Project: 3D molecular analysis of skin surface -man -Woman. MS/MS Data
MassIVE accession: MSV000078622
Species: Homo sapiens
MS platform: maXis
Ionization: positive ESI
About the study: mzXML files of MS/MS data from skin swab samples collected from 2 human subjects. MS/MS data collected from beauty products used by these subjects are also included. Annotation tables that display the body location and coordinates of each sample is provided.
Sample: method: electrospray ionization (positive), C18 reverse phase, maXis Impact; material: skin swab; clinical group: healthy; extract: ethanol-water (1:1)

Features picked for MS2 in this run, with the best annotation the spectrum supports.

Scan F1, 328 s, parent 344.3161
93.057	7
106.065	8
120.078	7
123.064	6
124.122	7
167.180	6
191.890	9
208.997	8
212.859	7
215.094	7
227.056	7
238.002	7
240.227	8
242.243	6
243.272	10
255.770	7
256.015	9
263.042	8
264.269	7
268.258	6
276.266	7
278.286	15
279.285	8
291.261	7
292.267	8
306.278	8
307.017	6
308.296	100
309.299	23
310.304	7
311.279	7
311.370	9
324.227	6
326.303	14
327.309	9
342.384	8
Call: The ion is C20H42NO3+.

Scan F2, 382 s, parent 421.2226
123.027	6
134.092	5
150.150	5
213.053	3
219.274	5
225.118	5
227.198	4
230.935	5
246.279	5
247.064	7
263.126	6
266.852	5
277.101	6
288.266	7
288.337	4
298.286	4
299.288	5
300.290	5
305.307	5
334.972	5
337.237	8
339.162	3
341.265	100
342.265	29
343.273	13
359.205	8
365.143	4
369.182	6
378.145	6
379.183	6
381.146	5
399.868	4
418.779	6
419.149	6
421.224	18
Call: Ion C18H38NaO7S+, likely [M+Na]+ of C18H38O7S; structure open. Class: Organic sulfuric acids and derivatives. This ion alone may not settle the call.
